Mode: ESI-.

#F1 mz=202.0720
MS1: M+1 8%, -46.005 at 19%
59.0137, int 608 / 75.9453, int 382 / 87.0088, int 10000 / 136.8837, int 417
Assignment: Ion formula C8H12NO5-; adduct and structure open. Estimated probability 0.97. Eluted at 23.2 min. CE 37.
Peak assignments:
  59.0137 C2H3O2-
  87.0088 C3H3O3-

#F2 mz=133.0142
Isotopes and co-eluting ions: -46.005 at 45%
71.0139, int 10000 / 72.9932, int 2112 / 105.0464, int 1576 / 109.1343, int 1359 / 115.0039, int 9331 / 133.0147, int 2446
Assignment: Ion formula C4H5O5-; adduct and structure open. Estimated probability 1.00. Eluted at 23.4 min. CE 37.
Peak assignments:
  71.0139 C3H3O2- (CH2O3 lost)
  72.9932 C2HO3- (C2H4O2 lost)
  115.0039 C4H3O4- (H2O lost)
  133.0147 C4H5O5- precursor

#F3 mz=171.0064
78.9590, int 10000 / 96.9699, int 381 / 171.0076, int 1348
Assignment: Likely formula C3H9O6P ([M-H]-, ion C3H8O6P-). Estimated probability 0.95. Eluted at 23.5 min. CE 37.
Ranked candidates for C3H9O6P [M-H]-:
  40% Glycerol 3-phosphate, O=P(O)(O)OCC(O)CO
  14% 1,1-dihydroxypropan-2-yl dihydrogen phosphate, CC(OP(=O)(O)O)C(O)O
  12% Glycerol 2-phosphate, O=P(O)(O)OC(CO)CO
  34% other
Peak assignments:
  78.9590 O3P- (C3H8O3 lost)
  171.0076 C3H8O6P- precursor

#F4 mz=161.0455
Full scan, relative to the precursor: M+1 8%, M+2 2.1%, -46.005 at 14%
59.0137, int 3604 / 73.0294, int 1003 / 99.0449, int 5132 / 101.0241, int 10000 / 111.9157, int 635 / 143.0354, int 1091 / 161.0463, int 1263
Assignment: Ion formula C6H9O5-; adduct and structure open. Estimated probability 1.00. Eluted at 23.6 min. CE 37.
Peak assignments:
  59.0137 C2H3O2-
  73.0294 C3H5O2- (C3H4O3 lost)
  99.0449 C5H7O2- (CH2O3 lost)
  101.0241 C4H5O3- (C2H4O2 lost)
  143.0354 C6H7O4- (H2O lost)
  161.0463 C6H9O5- precursor

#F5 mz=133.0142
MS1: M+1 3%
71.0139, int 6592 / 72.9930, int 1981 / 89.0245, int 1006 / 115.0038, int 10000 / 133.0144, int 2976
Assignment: Ion formula C4H5O5-; adduct and structure open. Class: Hydroxy acids and derivatives. Estimated probability 1.00. Eluted at 24.3 min. CE 37.
Peak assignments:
  71.0139 C3H3O2- (CH2O3 lost)
  72.9930 C2HO3- (C2H4O2 lost)
  89.0245 C3H5O3- (CO2 lost)
  115.0038 C4H3O4- (H2O lost)
  133.0144 C4H5O5- precursor

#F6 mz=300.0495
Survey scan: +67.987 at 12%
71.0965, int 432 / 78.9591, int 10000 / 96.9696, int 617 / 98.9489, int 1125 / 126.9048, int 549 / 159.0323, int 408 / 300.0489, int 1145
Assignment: Likely formula C8H16NO9P ([M-H]-, ion C8H15NO9P-). Class: Organooxygen compounds. Estimated probability 0.99. Eluted at 24.5 min. CE 37.
Ranked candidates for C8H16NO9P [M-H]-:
  6% CC(=O)NC1C(O)OC(CO)C(O)C1OP(=O)(O)O
  6% N-Acetyl-glucosamine 1-phosphate, CC(=O)NC1C(OP(=O)(O)O)OC(CO)C(O)C1O
  88% other
Peak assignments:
  78.9591 O3P-
  96.9696 H2O4P-
  300.0489 C8H15NO9P- precursor

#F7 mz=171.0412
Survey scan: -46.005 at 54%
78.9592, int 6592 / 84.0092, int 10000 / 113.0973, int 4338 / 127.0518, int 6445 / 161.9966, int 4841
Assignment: Ion formula C6H7N2O4-; adduct and structure open. Estimated probability 0.96. Eluted at 24.9 min. CE 37.
Peak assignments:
  84.0092 C3H2NO2- (C3H5NO2 lost)
  127.0518 C5H7N2O2- (CO2 lost)

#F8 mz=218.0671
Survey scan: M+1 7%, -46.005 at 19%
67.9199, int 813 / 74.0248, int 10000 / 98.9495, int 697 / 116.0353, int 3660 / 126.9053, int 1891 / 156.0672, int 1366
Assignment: Ion formula C8H12NO6-; adduct and structure open. Class: Carboxylic acids and derivatives. Estimated probability 1.00. Eluted at 25.9 min. CE 37.
Peak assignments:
  74.0248 C2H4NO2-
  116.0353 C4H6NO3-
  156.0672 C7H10NO3- (CH2O3 lost)

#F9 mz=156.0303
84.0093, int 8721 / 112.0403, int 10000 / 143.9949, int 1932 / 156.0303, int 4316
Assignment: Likely formula C6H7NO4 ([M-H]-, ion C6H6NO4-). Estimated probability 0.90. Eluted at 26.0 min. CE 37.
Peak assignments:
  84.0093 C3H2NO2- (C3H4O2 lost)
  112.0403 C5H6NO2- (CO2 lost)
  156.0303 C6H6NO4- precursor

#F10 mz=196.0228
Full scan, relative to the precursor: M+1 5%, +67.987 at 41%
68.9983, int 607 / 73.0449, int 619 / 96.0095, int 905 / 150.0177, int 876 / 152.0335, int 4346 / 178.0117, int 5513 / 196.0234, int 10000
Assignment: Ion formula C6H7NNaO5-; adduct and structure open. Class: Carboxylic acids and derivatives. Another ion of the same compound would help confirm this. Estimated probability 0.98. Eluted at 26.1 min. CE 37.
Peak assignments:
  68.9983 C3HO2-
  96.0095 C4H2NO2-
  150.0177 C5H5NNaO3- (CH2O2 lost)
  152.0335 C5H7NNaO3- (CO2 lost)
  178.0117 C6H5NNaO4- (H2O lost)
  196.0234 C6H7NNaO5- precursor

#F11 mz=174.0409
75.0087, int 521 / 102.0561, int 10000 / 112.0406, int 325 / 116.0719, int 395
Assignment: Ion formula C6H8NO5-; adduct and structure open. Estimated probability 1.00. Eluted at 26.1 min. CE 37.
Peak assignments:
  75.0087 C2H3O3- (C4H5NO2 lost)
  102.0561 C4H8NO2- (C2O3 lost)

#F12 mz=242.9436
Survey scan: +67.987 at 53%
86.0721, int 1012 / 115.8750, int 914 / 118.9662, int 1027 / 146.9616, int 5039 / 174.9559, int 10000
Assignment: No annotation. Eluted at 26.6 min. CE 37.

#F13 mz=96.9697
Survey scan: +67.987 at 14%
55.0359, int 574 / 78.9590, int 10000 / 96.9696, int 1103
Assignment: Ion formula H2O4P-; adduct and structure open. May be an in-source fragment. Estimated probability 0.95. Eluted at 28.3 min. CE 37.
Peak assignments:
  78.9590 O3P- (H2O lost)
  96.9696 H2O4P- precursor

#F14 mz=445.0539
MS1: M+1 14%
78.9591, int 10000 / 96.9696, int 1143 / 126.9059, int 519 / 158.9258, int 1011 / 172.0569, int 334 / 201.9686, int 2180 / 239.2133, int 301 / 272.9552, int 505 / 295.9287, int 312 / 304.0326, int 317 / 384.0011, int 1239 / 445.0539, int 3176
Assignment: Cdp-ethanolamine, C11H20N4O11P2, [M-H]-, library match (level 2). SMILES NCCOP(=O)(O)OP(=O)(O)OCC1OC(n2ccc(N)nc2=O)C(O)C1O. Compound class: Nucleosides, nucleotides, and analogues > Pyrimidine nucleotides. Eluted at 28.4 min. CE 37.
Peak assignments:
  78.9591 O3P- metaphosphate
  96.9696 H2O4P- dihydrogen phosphate
  201.9686 C2H6NO6P2-
  384.0011 C9H12N3O10P2- (C2H7NO lost)
  445.0539 C11H19N4O11P2- precursor

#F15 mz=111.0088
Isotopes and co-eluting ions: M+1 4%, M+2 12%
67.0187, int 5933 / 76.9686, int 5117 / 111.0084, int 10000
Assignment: Ion formula C5H3O3-; adduct and structure open. May be an in-source fragment. Estimated probability 1.00. Eluted at 32.1 min. CE 37.
Peak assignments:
  67.0187 C4H3O- (CO2 lost)
  111.0084 C5H3O3- precursor

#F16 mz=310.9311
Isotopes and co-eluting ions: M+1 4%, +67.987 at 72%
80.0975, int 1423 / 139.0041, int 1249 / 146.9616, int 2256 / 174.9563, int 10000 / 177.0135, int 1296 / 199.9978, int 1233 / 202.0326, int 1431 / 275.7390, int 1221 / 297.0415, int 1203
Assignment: Unknown. Eluted at 40.0 min. CE 37.

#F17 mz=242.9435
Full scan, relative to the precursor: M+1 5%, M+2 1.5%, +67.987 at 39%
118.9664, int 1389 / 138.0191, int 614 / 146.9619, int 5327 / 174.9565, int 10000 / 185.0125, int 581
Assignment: Unknown. Eluted at 42.9 min. CE 37.

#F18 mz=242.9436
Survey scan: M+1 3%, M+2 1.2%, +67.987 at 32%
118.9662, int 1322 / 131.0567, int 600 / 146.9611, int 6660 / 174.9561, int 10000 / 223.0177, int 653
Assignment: Unknown. Eluted at 44.5 min. CE 37.

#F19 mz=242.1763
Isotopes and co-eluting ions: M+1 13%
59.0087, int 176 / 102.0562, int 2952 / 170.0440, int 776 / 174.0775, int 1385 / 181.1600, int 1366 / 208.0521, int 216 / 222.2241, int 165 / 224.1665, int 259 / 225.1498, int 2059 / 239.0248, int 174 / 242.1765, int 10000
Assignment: Likely formula C13H25NO3 ([M-H]-, ion C13H24NO3-). Estimated probability 0.96. Eluted at 48.4 min. CE 37.
Ranked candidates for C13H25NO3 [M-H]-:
  9% 2-amino-4-oxotridecanoic acid, CCCCCCCCCC(=O)CC(N)C(=O)O
  5% C9:0 GABA, CCCCCCCCC(=O)NCCCC(=O)O (in silico)
  86% other
Peak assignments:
  102.0562 C4H8NO2-
  181.1600 C12H21O- (CH3NO2 lost)
  224.1665 C13H22NO2- (H2O lost)
  225.1498 C13H21O3- (NH3 lost)
  242.1765 C13H24NO3- precursor

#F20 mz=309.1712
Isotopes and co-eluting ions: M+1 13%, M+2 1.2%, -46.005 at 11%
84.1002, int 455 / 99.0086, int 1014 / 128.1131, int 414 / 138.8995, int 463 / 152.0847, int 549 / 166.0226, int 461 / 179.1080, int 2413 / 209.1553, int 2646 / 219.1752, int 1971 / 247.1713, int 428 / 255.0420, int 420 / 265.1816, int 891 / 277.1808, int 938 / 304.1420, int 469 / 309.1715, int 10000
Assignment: Ion formula C17H25O5-; adduct and structure open. Estimated probability 0.91. Eluted at 48.4 min. CE 37.
Peak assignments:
  99.0086 C4H3O3-
  152.0847 C9H12O2-•
  179.1080 C11H15O2-
  209.1553 C13H21O2-
  219.1752 C15H23O- (C2H2O4 lost)
  247.1713 C16H23O2- (CH2O3 lost)
  265.1816 C16H25O3- (CO2 lost)
  309.1715 C17H25O5- precursor

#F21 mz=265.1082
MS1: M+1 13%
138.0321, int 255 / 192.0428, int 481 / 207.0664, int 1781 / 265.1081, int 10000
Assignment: Ion formula C14H17O5-; adduct and structure open. Estimated probability 0.99. Eluted at 48.4 min. CE 37.
Peak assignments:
  138.0321 C7H6O3-•
  192.0428 C10H8O4-•
  207.0664 C11H11O4- (C3H6O lost)
  265.1081 C14H17O5- precursor

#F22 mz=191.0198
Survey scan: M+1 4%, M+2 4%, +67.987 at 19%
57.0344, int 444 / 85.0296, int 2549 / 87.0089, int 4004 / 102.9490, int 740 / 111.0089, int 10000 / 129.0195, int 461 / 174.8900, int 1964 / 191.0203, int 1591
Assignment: [M-H]- of Citric acid (C6H8O7); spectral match. O=C(O)CC(O)(CC(=O)O)C(=O)O. (Organic acids and derivatives > Carboxylic acids and derivatives). Eluted at 48.5 min. CE 37.
Peak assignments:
  57.0344 C3H5O-
  85.0296 C4H5O2-
  87.0089 C3H3O3-
  111.0089 C5H3O3- (CH4O4 lost)
  129.0195 C5H5O4- (CH2O3 lost)
  191.0203 C6H7O7- precursor

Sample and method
Species: Mus musculus
MS platform: Thermo Q Exactive Plus Orbitrap
Treatment: 5 mM glutamine resupply after glutamine-free medium
Material: primary hepatocytes
Genotype: GLS2 knockout
Time: 60 min after glutamine
Run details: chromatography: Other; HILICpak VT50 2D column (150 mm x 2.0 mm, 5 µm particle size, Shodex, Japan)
Study: GLS2KO vs WT mouse hepatocytes
